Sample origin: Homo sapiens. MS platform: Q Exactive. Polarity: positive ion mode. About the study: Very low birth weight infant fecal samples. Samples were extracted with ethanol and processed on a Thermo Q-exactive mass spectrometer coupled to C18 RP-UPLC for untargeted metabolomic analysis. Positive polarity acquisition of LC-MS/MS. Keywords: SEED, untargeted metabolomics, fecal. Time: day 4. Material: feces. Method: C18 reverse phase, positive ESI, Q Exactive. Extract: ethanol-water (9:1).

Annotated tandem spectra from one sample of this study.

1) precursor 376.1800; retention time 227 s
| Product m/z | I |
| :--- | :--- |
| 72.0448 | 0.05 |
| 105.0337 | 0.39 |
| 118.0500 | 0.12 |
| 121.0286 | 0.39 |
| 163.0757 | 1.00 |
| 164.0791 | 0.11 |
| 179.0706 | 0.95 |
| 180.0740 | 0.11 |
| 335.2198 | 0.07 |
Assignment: No annotation.

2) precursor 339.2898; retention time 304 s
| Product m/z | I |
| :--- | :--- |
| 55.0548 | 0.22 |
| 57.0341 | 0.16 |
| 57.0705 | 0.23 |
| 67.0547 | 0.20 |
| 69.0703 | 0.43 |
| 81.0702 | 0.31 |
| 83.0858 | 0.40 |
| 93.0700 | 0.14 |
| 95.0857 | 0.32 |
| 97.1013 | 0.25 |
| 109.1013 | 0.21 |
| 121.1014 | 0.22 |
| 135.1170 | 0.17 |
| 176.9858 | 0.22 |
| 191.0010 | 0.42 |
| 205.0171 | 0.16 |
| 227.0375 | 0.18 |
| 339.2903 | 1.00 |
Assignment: Ion formula C21H39O3+; adduct and structure open. Class: Glycerolipids.
Annotated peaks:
  55.0548 C4H7+
  57.0341 C3H5O+
  57.0705 C4H9+
  67.0547 C5H7+
  69.0703 C5H9+
  81.0702 C6H9+
  83.0858 C6H11+
  93.0700 C7H9+
  95.0857 C7H11+
  97.1013 C7H13+
  109.1013 C8H13+
  121.1014 C9H13+
  135.1170 C10H15+
  339.2903 C21H39O3+ precursor

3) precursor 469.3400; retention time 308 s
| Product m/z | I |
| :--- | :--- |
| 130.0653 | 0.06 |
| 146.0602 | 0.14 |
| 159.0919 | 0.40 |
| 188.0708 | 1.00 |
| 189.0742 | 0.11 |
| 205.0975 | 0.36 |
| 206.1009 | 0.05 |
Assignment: Likely formula C29H44N2O3 ([M+H]+, ion C29H45N2O3+).
Annotated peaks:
  130.0653 C9H8N+
  146.0602 C9H8NO+
  159.0919 C10H11N2+
  188.0708 C11H10NO2+
  205.0975 C11H13N2O2+

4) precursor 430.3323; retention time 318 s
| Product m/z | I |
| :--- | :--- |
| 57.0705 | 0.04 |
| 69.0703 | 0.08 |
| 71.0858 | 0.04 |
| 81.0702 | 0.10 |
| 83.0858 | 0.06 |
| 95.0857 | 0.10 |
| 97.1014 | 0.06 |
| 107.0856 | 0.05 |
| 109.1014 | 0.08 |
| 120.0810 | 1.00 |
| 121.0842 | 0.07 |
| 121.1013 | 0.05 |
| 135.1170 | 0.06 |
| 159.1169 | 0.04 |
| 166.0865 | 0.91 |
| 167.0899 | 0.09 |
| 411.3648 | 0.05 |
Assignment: Likely formula C27H43NO3 ([M+H]+, ion C27H44NO3+).
Annotated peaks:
  57.0705 C4H9+
  69.0703 C5H9+
  71.0858 C5H11+
  81.0702 C6H9+
  83.0858 C6H11+
  95.0857 C7H11+
  97.1014 C7H13+
  107.0856 C8H11+
  109.1014 C8H13+
  120.0810 C8H10N+
  121.1013 C9H13+
  135.1170 C10H15+
  159.1169 C12H15+
  166.0865 C9H12NO2+

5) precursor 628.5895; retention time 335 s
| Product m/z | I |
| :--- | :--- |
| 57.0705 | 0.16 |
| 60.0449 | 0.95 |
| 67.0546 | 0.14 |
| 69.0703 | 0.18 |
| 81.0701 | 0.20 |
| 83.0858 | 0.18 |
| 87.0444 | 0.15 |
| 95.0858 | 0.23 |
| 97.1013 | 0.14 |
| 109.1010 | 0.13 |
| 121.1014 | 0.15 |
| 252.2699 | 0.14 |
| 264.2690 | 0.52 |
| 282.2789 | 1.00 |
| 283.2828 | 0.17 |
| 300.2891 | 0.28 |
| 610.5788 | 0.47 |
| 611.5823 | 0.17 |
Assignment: Ion formula C38H78NO5+; adduct and structure open.
Annotated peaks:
  57.0705 C4H9+
  60.0449 C2H6NO+
  67.0546 C5H7+
  69.0703 C5H9+
  81.0701 C6H9+
  83.0858 C6H11+
  87.0444 C4H7O2+
  95.0858 C7H11+
  97.1013 C7H13+
  109.1010 C8H13+
  121.1014 C9H13+
  252.2699 C17H34N+
  264.2690 C18H34N+
  282.2789 C18H36NO+
  300.2891 C18H38NO2+
  610.5788 C38H76NO4+

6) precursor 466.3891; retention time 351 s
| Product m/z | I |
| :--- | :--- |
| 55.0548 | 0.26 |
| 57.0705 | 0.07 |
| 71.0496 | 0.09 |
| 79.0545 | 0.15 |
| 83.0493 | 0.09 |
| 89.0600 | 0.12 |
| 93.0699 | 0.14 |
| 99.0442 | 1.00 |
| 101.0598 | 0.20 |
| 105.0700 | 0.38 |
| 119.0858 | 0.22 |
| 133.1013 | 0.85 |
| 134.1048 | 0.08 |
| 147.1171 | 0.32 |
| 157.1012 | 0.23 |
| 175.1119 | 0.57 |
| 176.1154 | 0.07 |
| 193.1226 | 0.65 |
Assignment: Likely formula C28H48O4 ([M+NH4]+, ion C28H52NO4+).
Annotated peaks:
  55.0548 C4H7+
  57.0705 C4H9+
  71.0496 C4H7O+
  79.0545 C6H7+
  83.0493 C5H7O+
  93.0699 C7H9+
  99.0442 C5H7O2+
  101.0598 C5H9O2+
  105.0700 C8H9+
  119.0858 C9H11+
  133.1013 C10H13+
  147.1171 C11H15+
  157.1012 C12H13+
  175.1119 C12H15O+
  193.1226 C12H17O2+

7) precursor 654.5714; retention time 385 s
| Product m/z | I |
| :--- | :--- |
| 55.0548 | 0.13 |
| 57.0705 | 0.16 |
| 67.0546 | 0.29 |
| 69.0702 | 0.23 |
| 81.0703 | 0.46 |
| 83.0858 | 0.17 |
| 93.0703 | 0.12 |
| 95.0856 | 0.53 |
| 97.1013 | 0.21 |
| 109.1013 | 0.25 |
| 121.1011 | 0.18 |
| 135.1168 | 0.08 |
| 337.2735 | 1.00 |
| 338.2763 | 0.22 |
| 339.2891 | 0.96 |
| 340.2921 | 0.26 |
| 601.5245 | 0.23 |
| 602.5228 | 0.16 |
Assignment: Ion formula C39H76NO6+; adduct and structure open.
Annotated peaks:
  55.0548 C4H7+
  57.0705 C4H9+
  67.0546 C5H7+
  69.0702 C5H9+
  81.0703 C6H9+
  83.0858 C6H11+
  93.0703 C7H9+
  95.0856 C7H11+
  97.1013 C7H13+
  109.1013 C8H13+
  121.1011 C9H13+
  135.1168 C10H15+
  337.2735 C21H37O3+
  339.2891 C21H39O3+

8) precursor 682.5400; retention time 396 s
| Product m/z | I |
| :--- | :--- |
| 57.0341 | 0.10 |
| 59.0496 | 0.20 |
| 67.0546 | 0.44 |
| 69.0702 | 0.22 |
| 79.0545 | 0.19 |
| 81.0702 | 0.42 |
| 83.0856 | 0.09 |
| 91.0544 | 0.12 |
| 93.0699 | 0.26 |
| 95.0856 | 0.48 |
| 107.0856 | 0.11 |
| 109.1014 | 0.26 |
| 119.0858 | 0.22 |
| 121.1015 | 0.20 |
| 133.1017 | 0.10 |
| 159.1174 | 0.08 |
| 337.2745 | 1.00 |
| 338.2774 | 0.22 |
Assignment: Ion formula C43H72NO5+; adduct and structure open.
Annotated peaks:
  57.0341 C3H5O+
  59.0496 C3H7O+
  67.0546 C5H7+
  69.0702 C5H9+
  79.0545 C6H7+
  81.0702 C6H9+
  83.0856 C6H11+
  91.0544 C7H7+
  93.0699 C7H9+
  95.0856 C7H11+
  107.0856 C8H11+
  109.1014 C8H13+
  119.0858 C9H11+
  121.1015 C9H13+
  133.1017 C10H13+
  159.1174 C12H15+
  337.2745 C21H37O3+

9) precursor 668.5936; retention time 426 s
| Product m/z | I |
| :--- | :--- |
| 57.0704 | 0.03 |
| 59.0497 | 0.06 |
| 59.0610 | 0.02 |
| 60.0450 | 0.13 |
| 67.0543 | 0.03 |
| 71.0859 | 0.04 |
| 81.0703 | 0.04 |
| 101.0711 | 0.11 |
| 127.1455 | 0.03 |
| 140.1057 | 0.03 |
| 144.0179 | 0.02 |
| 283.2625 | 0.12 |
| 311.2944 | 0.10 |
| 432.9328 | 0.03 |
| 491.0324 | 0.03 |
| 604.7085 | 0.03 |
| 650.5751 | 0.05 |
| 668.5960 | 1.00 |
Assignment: [M+Na]+ of Cer 42:3;O2, C42H79NO3. This ion alone may not settle the call.
Annotated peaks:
  57.0704 C4H9+
  59.0497 C3H7O+
  60.0450 C2H6NO+
  67.0543 C5H7+
  71.0859 C5H11+
  81.0703 C6H9+
  140.1057 C6H15NNaO+
  283.2625 C18H35O2+
  311.2944 C20H39O2+
  668.5960 C42H79NNaO3+ precursor

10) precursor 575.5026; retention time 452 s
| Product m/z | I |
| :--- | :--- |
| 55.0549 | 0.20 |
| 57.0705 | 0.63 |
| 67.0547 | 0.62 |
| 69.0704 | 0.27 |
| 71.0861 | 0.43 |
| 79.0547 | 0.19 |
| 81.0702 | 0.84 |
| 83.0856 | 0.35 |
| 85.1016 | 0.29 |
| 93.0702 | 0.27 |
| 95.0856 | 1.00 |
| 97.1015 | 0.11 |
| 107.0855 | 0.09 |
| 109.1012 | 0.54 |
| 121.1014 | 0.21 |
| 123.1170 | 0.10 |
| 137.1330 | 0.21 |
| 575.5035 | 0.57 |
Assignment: Ion formula C37H67O4+; adduct and structure open. Class: Glycerolipids.
Annotated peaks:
  55.0549 C4H7+
  57.0705 C4H9+
  67.0547 C5H7+
  69.0704 C5H9+
  71.0861 C5H11+
  79.0547 C6H7+
  81.0702 C6H9+
  83.0856 C6H11+
  85.1016 C6H13+
  93.0702 C7H9+
  95.0856 C7H11+
  97.1015 C7H13+
  107.0855 C8H11+
  109.1012 C8H13+
  121.1014 C9H13+
  123.1170 C9H15+
  137.1330 C10H17+
  575.5035 C37H67O4+ precursor

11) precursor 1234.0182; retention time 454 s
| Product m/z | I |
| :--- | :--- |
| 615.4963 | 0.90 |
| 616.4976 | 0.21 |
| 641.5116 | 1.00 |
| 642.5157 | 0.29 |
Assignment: No annotation.

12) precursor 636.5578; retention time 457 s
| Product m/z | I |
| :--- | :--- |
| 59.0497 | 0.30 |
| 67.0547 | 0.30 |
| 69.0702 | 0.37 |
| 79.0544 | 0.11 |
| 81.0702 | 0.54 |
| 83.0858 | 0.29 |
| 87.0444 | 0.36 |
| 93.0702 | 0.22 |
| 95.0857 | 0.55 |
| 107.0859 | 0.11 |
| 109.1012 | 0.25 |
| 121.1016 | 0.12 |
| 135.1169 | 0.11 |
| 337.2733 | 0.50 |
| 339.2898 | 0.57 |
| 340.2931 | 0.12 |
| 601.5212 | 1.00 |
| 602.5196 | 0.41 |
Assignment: Level 3: DG 18:1_18:2 | C39H70O5 | [M+NH4]+.
Annotated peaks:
  59.0497 C3H7O+
  67.0547 C5H7+
  69.0702 C5H9+
  79.0544 C6H7+
  81.0702 C6H9+
  83.0858 C6H11+
  87.0444 C4H7O2+
  93.0702 C7H9+
  95.0857 C7H11+
  107.0859 C8H11+
  109.1012 C8H13+
  121.1016 C9H13+
  135.1169 C10H15+
  337.2733 C21H37O3+
  339.2898 C21H39O3+
  601.5212 C39H69O4+
